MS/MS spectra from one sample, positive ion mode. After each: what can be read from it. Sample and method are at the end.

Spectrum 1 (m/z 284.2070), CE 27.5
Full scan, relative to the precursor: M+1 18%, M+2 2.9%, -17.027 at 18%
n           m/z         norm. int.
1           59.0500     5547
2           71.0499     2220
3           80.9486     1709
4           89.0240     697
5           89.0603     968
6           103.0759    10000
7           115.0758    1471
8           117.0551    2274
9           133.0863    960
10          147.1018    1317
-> Ion C12H30NO6+, likely [M+NH4]+ of C12H26O6; structure open. It comes off at 0.9 min.
Fragment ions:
147.1018 C7H15O3+
133.0863 C6H13O3+
117.0551 C5H9O3+
115.0758 C6H11O2+
103.0759 C5H11O2+
89.0603 C4H9O2+
89.0240 C3H5O3+
71.0499 C4H7O+
59.0500 C3H7O+
Possible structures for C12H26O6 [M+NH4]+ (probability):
2,5,8,11,14,17-Hexaoxaoctadecane, COCCOCCOCCOCCOCCOC (0.21)
other (0.79)

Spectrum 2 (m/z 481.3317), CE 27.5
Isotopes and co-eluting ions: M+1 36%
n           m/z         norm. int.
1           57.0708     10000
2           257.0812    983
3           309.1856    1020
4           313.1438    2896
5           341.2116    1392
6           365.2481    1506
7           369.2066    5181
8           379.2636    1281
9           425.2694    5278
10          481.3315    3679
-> The ion is C31H45O4+. It comes off at 4.0 min.
Fragment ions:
481.3315 C31H45O4+ precursor
425.2694 C27H37O4+ (loss of C4H8)
379.2636 C26H35O2+
369.2066 C23H29O4+
365.2481 C25H33O2+
341.2116 C22H29O3+
313.1438 C19H21O4+
309.1856 C21H25O2+
257.0812 C15H13O4+
57.0708 C4H9+

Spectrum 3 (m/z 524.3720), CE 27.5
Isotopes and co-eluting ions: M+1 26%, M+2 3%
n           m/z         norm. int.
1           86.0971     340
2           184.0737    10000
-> The ion is C26H55NO7P+. Class: Glycerophospholipids. It comes off at 4.3 min.
Fragment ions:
184.0737 C5H15NO4P+

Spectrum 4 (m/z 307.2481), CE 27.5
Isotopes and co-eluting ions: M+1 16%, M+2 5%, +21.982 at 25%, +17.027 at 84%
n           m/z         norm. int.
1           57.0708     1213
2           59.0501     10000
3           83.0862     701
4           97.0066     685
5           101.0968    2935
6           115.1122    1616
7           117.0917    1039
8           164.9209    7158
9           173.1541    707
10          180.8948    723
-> Ion C16H35O5+, likely [M+H]+ of C16H34O5; structure open. It comes off at 1.3 min.
Fragment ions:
173.1541 C10H21O2+
117.0917 C6H13O2+
115.1122 C7H15O+
101.0968 C6H13O+
83.0862 C6H11+
59.0501 C3H7O+
57.0708 C4H9+
Possible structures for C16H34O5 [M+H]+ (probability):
CCCCOCC(C)OCC(C)OCC(C)OCC(C)O (0.16)
3-[3-[3-(3-butoxypropoxy)propoxy]propoxy]propan-1-ol, CCCCOCCCOCCCOCCCOCCCO (0.15)
2-[2-[2-(2-butoxypropoxy)propoxy]propoxy]propan-1-ol, CCCCOC(C)COC(C)COC(C)COC(C)CO (0.04)
other (0.65)

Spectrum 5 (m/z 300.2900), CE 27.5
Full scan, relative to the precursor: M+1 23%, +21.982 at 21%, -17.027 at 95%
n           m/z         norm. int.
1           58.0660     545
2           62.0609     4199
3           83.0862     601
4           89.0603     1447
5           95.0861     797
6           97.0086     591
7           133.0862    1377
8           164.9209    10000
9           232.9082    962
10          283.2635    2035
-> Fragments are those of a N-acylethanolamine. Mass fits NAE 16:0, C18H37NO2, as [M+H]+. It comes off at 4.2 min.
Fragment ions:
283.2635 C18H35O2+ (loss of NH3)
95.0861 C7H11+
83.0862 C6H11+
62.0609 C2H8NO+
58.0660 C3H8N+

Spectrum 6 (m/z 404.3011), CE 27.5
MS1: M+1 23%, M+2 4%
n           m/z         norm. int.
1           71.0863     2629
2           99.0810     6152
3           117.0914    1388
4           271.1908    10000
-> The ion is C21H42NO6+. It comes off at 4.0 min.
Fragment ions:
271.1908 C15H27O4+
117.0914 C6H13O2+
99.0810 C6H11O+
71.0863 C5H11+

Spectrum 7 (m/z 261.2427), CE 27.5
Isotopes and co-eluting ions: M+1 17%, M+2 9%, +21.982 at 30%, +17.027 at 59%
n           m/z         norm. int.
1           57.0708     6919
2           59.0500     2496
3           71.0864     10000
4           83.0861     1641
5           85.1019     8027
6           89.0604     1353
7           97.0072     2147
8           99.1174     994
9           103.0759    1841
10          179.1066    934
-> Ion C15H33O3+, likely [M+H]+ of C15H32O3; structure open. Class: Organooxygen compounds. It comes off at 2.3 min.
Fragment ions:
103.0759 C5H11O2+
99.1174 C7H15+
85.1019 C6H13+
83.0861 C6H11+
71.0864 C5H11+
59.0500 C3H7O+
57.0708 C4H9+
Possible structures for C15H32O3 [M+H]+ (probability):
2-(2-undecoxyethoxy)ethanol, CCCCCCCCCCCOCCOCCO (0.08)
1-[2-(2-methoxyethoxy)ethoxy]decane, CCCCCCCCCCOCCOCCOC (0.06)
2-(1-decoxypropan-2-yloxy)ethanol, CCCCCCCCCCOCC(C)OCCO (0.04)
CCCCCCCCCCOCCOCC(C)O (in silico) (0.03)
other (0.79)

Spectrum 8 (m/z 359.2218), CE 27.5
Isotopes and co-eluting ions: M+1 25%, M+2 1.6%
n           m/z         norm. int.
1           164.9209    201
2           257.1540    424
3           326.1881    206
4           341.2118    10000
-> Ion C22H31O4+, likely [M+H]+ of C22H30O4; structure open. Class: Benzopyrans. It comes off at 3.5 min.
Fragment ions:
341.2118 C22H29O3+ (loss of H2O)
257.1540 C17H21O2+
Possible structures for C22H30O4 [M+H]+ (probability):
delta(9)-Tetrahydrocannabinolic acid, CCCCCc1cc2c(c(O)c1C(=O)O)C1C=C(C)CCC1C(C)(C)O2 (0.44)
CCCCCc1cc2c(c(O)c1C(=O)O)C1C3C(CCC3(C)O2)C1(C)C (0.12)
CCCCCc1cc2c3c(c1C(=O)O)OC1(C)CCC(C3C1)C(C)(C)O2 (0.08)
Thca-b, CCCCCc1cc(O)c2c(c1C(=O)O)OC(C)(C)C1CCC(C)=CC21 (0.06)
CCCCc1cc2c(c(O)c1C(=O)O)C1(C)C=C(C)CCC1C(C)(C)O2 (0.06)
other (0.24)

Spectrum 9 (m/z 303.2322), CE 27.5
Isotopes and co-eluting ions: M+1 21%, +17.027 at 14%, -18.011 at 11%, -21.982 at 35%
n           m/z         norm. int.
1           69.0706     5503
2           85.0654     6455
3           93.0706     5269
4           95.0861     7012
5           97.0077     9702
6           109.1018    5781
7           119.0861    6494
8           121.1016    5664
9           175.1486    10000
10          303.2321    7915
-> The ion is C20H31O2+. It comes off at 1.3 min.
Fragment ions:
303.2321 C20H31O2+ precursor
175.1486 C13H19+
121.1016 C9H13+
119.0861 C9H11+
109.1018 C8H13+
95.0861 C7H11+
93.0706 C7H9+
85.0654 C5H9O+
69.0706 C5H9+
Possible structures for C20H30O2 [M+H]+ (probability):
peretinoin, CC(C)=CCCC(C)=CCCC(C)=CC=CC(C)=CC(=O)O (0.19)
3,7,11,15-tetramethylhexadeca-2,4,6,10,13-pentaenoic acid, CC(C=CC=C(C)CCC=C(C)CC=CC(C)C)=CC(=O)O (0.05)
other (0.76)

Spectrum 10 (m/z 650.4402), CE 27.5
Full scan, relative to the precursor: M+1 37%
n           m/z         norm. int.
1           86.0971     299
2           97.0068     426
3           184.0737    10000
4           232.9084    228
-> Lipid PC 25:1;O (C33H64NO9P, [M+H]+); chains and positions are not fixed. It comes off at 4.2 min.
Fragment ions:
184.0737 C5H15NO4P+

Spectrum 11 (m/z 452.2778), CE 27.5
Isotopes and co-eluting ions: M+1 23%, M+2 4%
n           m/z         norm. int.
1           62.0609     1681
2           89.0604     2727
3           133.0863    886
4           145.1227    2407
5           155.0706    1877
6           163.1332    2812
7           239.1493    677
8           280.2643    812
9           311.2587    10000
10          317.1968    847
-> Lipid: LPE 16:1 (C21H42NO7P, [M+H]+). It comes off at 2.3 min.
Fragment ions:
311.2587 C19H35O3+
280.2643 C18H34NO+
163.1332 C8H19O3+
155.0706 C8H11O3+
145.1227 C8H17O2+
133.0863 C6H13O3+
89.0604 C4H9O2+
62.0609 C2H8NO+

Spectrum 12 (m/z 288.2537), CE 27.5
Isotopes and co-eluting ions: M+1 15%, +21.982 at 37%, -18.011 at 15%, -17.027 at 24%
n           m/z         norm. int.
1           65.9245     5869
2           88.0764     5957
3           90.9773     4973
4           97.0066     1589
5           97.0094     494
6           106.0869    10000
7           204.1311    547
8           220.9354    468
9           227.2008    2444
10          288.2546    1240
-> [M+H]+ of C16H33NO3: Lauryl diethanolamide, CCCCCCCCCCCC(=O)N(CCO)CCO, or an isomer much like it. It comes off at 1.7 min.
Fragment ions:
288.2546 C16H34NO3+ precursor
227.2008 C14H27O2+ (loss of C2H7NO)
106.0869 C4H12NO2+
88.0764 C4H10NO+
Possible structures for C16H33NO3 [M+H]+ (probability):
Lauryl diethanolamide, CCCCCCCCCCCC(=O)N(CCO)CCO (0.91)
other (0.09)

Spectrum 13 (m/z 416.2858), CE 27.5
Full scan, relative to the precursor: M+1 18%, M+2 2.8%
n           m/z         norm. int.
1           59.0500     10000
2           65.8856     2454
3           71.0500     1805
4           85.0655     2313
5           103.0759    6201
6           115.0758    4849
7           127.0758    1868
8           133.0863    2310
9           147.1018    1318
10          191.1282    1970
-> Ion C18H42NO9+, likely [M+NH4]+ of C18H38O9; structure open. It comes off at 0.9 min.
Fragment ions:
191.1282 C9H19O4+
147.1018 C7H15O3+
133.0863 C6H13O3+
127.0758 C7H11O2+
115.0758 C6H11O2+
103.0759 C5H11O2+
85.0655 C5H9O+
71.0500 C4H7O+
59.0500 C3H7O+
Possible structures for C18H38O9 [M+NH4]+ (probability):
COCC(OC)C(OC)C(OC)C(OC)C(OC)C(OC)C(COC)OC (in silico) (0.11)
COCC(OC)C(OC)C(COC)OC(COC)C(OC)C(COC)OC (in silico) (0.03)
other (0.86)

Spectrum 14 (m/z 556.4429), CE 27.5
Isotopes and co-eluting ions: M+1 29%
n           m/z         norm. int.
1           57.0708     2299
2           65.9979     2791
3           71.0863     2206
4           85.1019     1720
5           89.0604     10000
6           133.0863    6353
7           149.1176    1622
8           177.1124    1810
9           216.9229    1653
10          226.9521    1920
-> The ion is C28H62NO9+. Class: Organooxygen compounds. It comes off at 2.9 min.
Fragment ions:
177.1124 C8H17O4+
149.1176 C7H17O3+
133.0863 C6H13O3+
89.0604 C4H9O2+
85.1019 C6H13+
71.0863 C5H11+
57.0708 C4H9+

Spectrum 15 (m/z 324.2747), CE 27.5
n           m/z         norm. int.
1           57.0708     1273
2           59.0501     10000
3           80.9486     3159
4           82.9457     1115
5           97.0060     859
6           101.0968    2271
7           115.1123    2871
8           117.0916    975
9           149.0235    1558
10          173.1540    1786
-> Ion C16H38NO5+, likely [M+NH4]+ of C16H34O5; structure open. Class: Organooxygen compounds. It comes off at 1.3 min.
Fragment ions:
173.1540 C10H21O2+
117.0916 C6H13O2+
115.1123 C7H15O+
101.0968 C6H13O+
59.0501 C3H7O+
57.0708 C4H9+
Possible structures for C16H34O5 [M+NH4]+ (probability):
3-[3-[3-(3-butoxypropoxy)propoxy]propoxy]propan-1-ol, CCCCOCCCOCCCOCCCOCCCO (0.34)
CCCCOCC(C)OCC(C)OCC(C)OCC(C)O (0.21)
2-[2-[2-(2-butoxypropoxy)propoxy]propoxy]propan-1-ol, CCCCOC(C)COC(C)COC(C)COC(C)CO (0.04)
other (0.41)

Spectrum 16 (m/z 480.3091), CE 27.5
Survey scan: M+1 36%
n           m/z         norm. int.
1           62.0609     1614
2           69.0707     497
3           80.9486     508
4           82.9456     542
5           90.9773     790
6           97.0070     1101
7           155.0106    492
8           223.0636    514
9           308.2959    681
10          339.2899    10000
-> lysophosphatidylethanolamine; LPE 18:1; C23H46NO7P; [M+H]+. It comes off at 3.5 min.
Fragment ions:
339.2899 C21H39O3+
308.2959 C20H38NO+
155.0106 C3H8O5P+
69.0707 C5H9+
62.0609 C2H8NO+

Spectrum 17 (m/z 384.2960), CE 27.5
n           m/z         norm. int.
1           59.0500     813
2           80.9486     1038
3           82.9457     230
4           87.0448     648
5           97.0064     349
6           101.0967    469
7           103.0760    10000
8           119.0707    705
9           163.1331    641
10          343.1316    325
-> Ion C18H42NO7+, likely [M+NH4]+ of C18H38O7; structure open. Class: Organooxygen compounds. It comes off at 1.3 min.
Fragment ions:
163.1331 C8H19O3+
119.0707 C5H11O3+
103.0760 C5H11O2+
101.0967 C6H13O+
87.0448 C4H7O2+
59.0500 C3H7O+
Possible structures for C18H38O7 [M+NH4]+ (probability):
CCCCOCCOCCOCOCOCCOCCOCCCC (in silico) (0.21)
other (0.79)

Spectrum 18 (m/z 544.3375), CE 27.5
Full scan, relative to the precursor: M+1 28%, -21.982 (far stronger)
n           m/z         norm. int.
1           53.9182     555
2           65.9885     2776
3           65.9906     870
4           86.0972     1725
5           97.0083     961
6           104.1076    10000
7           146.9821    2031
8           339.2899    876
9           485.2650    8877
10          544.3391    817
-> [M+Na]+ of C26H52NO7P. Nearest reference: LPC 18:1; the fit is partial. Compound class: lysophosphatidylcholine. It comes off at 3.4 min.
Fragment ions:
544.3391 C26H52NNaO7P+ precursor
485.2650 C23H43NaO7P+ (loss of C3H9N)
339.2899 C21H39O3+
146.9821 C2H5NaO4P+
104.1076 C5H14NO+
86.0972 C5H12N+

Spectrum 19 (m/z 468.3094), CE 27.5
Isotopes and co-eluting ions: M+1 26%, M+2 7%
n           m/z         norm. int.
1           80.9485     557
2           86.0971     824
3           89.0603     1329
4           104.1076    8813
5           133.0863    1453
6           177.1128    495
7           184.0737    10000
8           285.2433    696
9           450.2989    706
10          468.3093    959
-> [M+H]+ of LPC 14:0, C22H46NO7P (rule-based lipid annotation). Branching and the place of the chain on the backbone are not determined. It comes off at 2.1 min.
Fragment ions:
468.3093 C22H47NO7P+ precursor
450.2989 C22H45NO6P+ (loss of H2O)
285.2433 C17H33O3+
184.0737 C5H15NO4P+
177.1128 C8H17O4+
133.0863 C6H13O3+
104.1076 C5H14NO+
89.0603 C4H9O2+
86.0971 C5H12N+

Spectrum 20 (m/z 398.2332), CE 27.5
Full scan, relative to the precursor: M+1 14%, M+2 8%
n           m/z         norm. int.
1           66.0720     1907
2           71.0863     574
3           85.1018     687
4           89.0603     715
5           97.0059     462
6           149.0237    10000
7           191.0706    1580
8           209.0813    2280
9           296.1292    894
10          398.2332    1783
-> The ion is C24H32NO4+. Class: Benzene and substituted derivatives. It comes off at 2.6 min.
Fragment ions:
398.2332 C24H32NO4+ precursor
296.1292 C18H18NO3+
209.0813 C11H13O4+
191.0706 C11H11O3+
149.0237 C8H5O3+
85.1018 C6H13+
71.0863 C5H11+

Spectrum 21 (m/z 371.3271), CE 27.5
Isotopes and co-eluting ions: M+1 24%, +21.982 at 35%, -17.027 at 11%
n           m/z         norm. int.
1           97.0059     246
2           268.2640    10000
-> The ion is C21H43N2O3+. It comes off at 1.9 min.
Fragment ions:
268.2640 C17H34NO+

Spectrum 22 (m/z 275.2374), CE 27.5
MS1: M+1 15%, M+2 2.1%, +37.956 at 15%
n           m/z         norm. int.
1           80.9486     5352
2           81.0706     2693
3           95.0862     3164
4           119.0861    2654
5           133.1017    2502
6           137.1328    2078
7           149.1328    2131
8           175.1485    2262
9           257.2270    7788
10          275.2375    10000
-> The ion is C19H31O+. It comes off at 2.1 min.
Fragment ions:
275.2375 C19H31O+ precursor
257.2270 C19H29+ (loss of H2O)
175.1485 C13H19+
149.1328 C11H17+
137.1328 C10H17+
133.1017 C10H13+
119.0861 C9H11+
95.0862 C7H11+
81.0706 C6H9+

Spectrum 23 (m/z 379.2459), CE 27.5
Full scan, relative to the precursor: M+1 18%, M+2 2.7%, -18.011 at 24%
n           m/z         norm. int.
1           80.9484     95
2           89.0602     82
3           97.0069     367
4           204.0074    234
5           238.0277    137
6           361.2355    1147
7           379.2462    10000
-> Ion C20H36NaO5+, likely [M+Na]+ of C20H36O5; structure open. It comes off at 1.0 min.
Fragment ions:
379.2462 C20H36NaO5+ precursor
361.2355 C20H34NaO4+ (loss of H2O)
Possible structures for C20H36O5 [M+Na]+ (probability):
13,14-dihydro Prostaglandin E1, CCCCCC(O)CCC1C(O)CC(=O)C1CCCCCCC(=O)O (0.32)
CCCCCCCC(O)C1C(O)CC(=O)C1CCCCCCC(=O)O (0.04)
CCCCC(O)CCCC1C(O)CC(=O)C1CCCCCCC(=O)O (0.03)
other (0.61)

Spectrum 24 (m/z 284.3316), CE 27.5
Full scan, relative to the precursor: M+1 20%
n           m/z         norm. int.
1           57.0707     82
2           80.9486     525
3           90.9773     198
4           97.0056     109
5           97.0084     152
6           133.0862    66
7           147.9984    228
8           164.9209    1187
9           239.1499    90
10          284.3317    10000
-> Unknown. It comes off at 2.7 min.

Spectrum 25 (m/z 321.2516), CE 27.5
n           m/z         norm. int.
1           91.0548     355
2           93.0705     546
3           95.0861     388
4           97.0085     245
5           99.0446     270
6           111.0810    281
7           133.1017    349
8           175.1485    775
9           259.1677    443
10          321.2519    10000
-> Ion C17H34N2NaO2+, likely [M+Na]+ of C17H34N2O2; structure open. Another ion of the same compound would help confirm this. It comes off at 1.0 min.
Fragment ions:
321.2519 C17H34N2NaO2+ precursor
175.1485 C13H19+
133.1017 C10H13+
111.0810 C7H11O+
99.0446 C5H7O2+
95.0861 C7H11+
93.0705 C7H9+
91.0548 C7H7+

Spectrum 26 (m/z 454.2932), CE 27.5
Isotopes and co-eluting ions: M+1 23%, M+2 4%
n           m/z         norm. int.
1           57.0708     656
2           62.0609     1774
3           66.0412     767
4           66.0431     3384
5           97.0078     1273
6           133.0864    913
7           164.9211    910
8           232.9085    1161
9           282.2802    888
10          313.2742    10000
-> LPE 16:0, C21H44NO7P, [M+H]+; lysophosphatidylethanolamine by its class-specific fragments. It comes off at 3.5 min.
Fragment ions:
313.2742 C19H37O3+
282.2802 C18H36NO+
133.0864 C6H13O3+
62.0609 C2H8NO+
57.0708 C4H9+

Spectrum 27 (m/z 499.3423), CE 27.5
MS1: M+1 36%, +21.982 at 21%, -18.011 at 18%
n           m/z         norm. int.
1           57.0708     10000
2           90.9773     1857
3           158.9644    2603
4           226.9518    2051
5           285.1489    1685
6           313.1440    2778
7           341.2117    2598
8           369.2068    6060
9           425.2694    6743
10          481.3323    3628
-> Ion C31H47O5+, likely [M+H]+ of C31H46O5; structure open. It comes off at 4.0 min.
Fragment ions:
481.3323 C31H45O4+ (loss of H2O)
425.2694 C27H37O4+ (loss of C4H10O)
369.2068 C23H29O4+
341.2117 C22H29O3+
313.1440 C19H21O4+
285.1489 C18H21O3+
57.0708 C4H9+

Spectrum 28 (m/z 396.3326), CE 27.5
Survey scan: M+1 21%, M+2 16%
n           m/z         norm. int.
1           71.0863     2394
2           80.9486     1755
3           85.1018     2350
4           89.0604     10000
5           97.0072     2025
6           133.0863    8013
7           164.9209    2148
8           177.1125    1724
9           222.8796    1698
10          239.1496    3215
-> Ion C20H46NO6+, likely [M+NH4]+ of C20H42O6; structure open. Class: Organooxygen compounds. It comes off at 2.1 min.
Fragment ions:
239.1496 C10H23O6+
177.1125 C8H17O4+
133.0863 C6H13O3+
89.0604 C4H9O2+
85.1018 C6H13+
71.0863 C5H11+
Possible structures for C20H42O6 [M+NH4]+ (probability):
2-[2-[2-[2-(2-decoxyethoxy)ethoxy]ethoxy]ethoxy]ethanol, CCCCCCCCCCOCCOCCOCCOCCOCCO (0.21)
CCCCCCCCC(C)OCCOCCOCCOCCOCCO (0.09)
other (0.70)

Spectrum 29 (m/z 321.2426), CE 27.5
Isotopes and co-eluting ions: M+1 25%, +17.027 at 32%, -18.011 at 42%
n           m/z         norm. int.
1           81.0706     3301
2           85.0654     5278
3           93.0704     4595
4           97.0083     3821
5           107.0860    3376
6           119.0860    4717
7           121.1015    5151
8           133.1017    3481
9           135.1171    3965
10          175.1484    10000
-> The ion is C20H33O3+. It comes off at 1.1 min.
Fragment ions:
175.1484 C13H19+
135.1171 C10H15+
133.1017 C10H13+
121.1015 C9H13+
119.0860 C9H11+
107.0860 C8H11+
93.0704 C7H9+
85.0654 C5H9O+
81.0706 C6H9+

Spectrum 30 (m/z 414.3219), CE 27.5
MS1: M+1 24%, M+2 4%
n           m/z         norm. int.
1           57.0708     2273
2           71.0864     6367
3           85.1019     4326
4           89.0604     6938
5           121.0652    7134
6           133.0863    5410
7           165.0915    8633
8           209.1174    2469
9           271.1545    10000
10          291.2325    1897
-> Ion C23H44NO5+, likely [M+NH4]+ of C23H40O5; structure open. It comes off at 2.6 min.
Fragment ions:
271.1545 C14H23O5+
209.1174 C12H17O3+
165.0915 C10H13O2+
121.0652 C8H9O+
85.1019 C6H13+
71.0864 C5H11+
57.0708 C4H9+
Possible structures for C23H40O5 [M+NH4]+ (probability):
CCCCCCC(C)(C)c1ccc(OCCOCCOCCOCCO)cc1 (0.30)
other (0.70)

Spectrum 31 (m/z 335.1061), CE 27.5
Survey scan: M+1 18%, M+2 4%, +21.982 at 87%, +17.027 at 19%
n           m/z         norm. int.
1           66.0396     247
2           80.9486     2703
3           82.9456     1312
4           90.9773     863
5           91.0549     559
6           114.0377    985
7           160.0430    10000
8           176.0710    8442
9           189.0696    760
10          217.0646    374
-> [M+H]+, C16H18N2O4S, CC1(C)SC2C(NC(=O)Cc3ccccc3)C(=O)N2C1C(=O)O, Penicillin G [level 2]. Compound class: Carboxylic acids and derivatives. It comes off at 0.8 min.
Fragment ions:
217.0646 C8H13N2O3S+
176.0710 C10H10NO2+
160.0430 C6H10NO2S+
114.0377 C5H8NS+
91.0549 C7H7+ benzyl/tropylium

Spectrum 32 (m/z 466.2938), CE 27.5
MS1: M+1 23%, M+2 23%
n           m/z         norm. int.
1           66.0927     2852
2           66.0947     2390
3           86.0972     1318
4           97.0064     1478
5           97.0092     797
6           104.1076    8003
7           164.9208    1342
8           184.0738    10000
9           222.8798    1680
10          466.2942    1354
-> Fragments are those of a lysophosphatidylcholine. Mass fits LPC 14:1, C22H44NO7P, as [M+H]+. It comes off at 1.5 min.
Fragment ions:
466.2942 C22H45NO7P+ precursor
184.0738 C5H15NO4P+
104.1076 C5H14NO+
86.0972 C5H12N+

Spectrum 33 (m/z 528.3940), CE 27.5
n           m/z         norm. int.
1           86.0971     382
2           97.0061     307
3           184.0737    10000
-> No annotation. It comes off at 3.1 min.

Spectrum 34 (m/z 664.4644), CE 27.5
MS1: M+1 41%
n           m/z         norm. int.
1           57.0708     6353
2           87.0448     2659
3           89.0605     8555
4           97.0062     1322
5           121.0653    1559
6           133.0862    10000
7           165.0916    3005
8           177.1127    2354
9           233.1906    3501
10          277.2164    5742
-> Ion C34H66NO11+, likely [M+NH4]+ of C34H62O11; structure open. It comes off at 1.7 min.
Fragment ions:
277.2164 C18H29O2+
233.1906 C16H25O+
177.1127 C8H17O4+
165.0916 C10H13O2+
133.0862 C6H13O3+
121.0653 C8H9O+
89.0605 C4H9O2+
87.0448 C4H7O2+
57.0708 C4H9+
Possible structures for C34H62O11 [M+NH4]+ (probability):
Oxtoxynol-10, CC(C)(C)CC(C)(C)c1ccc(OCCOCCOCCOCCOCCOCCOCCOCCOCCOCCO)cc1 (0.48)
CCCCCCCCc1ccc(OCCOCCOCCOCCOCCOCCOCCOCCOCCOCCO)cc1 (0.10)
other (0.42)

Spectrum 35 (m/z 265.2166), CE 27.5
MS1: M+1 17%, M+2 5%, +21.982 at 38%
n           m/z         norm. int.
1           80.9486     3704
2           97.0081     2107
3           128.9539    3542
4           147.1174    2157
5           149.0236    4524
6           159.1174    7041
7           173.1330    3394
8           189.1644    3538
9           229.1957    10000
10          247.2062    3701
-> The ion is C17H29O2+. It comes off at 1.6 min.
Fragment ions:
247.2062 C17H27O+ (loss of H2O)
229.1957 C17H25+ (loss of 2 H2O)
189.1644 C14H21+ (loss of C3H8O2)
147.1174 C11H15+

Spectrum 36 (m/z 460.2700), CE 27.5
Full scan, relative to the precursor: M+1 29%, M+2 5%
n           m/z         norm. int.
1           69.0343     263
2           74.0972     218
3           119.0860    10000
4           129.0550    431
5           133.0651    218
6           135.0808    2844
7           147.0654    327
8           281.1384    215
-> Formula only (level 4): ion C26H38NO6+; adduct uncertain. It comes off at 1.2 min.
Fragment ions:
135.0808 C9H11O+
129.0550 C6H9O3+
119.0860 C9H11+

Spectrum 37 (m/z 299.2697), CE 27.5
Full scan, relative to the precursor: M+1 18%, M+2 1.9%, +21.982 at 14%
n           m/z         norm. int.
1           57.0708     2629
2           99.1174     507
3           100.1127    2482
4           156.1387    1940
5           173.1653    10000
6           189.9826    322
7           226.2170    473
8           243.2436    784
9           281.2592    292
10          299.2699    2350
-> The ion is C17H35N2O2+. It comes off at 1.0 min.
Fragment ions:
299.2699 C17H35N2O2+ precursor
243.2436 C14H31N2O+ (loss of C3H4O)
226.2170 C14H28NO+ (loss of C3H7NO)
173.1653 C9H21N2O+
156.1387 C9H18NO+
100.1127 C6H14N+
99.1174 C7H15+
57.0708 C4H9+

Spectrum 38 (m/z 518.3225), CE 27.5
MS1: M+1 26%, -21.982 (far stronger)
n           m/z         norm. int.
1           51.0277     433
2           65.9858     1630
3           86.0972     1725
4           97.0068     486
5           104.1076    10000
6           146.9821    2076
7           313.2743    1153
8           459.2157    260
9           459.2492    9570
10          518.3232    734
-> LPC 16:0, C24H50NO7P, [M+Na]+ (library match). It comes off at 3.2 min.
Fragment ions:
518.3232 C24H50NNaO7P+ precursor
459.2492 C21H41NaO7P+ (loss of C3H9N)
313.2743 C19H37O3+
146.9821 C2H5NaO4P+
104.1076 C5H14NO+
86.0972 C5H12N+

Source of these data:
Source: Homo sapiens
MS platform: Thermo Q Exactive Orbitrap
Strain: TERT-hWA
Extract: ACN phase
Material: Adipocyte spheroids
Method: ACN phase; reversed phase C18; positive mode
Time: day 19
Treatment: adipogenic differentiation cocktail
Project: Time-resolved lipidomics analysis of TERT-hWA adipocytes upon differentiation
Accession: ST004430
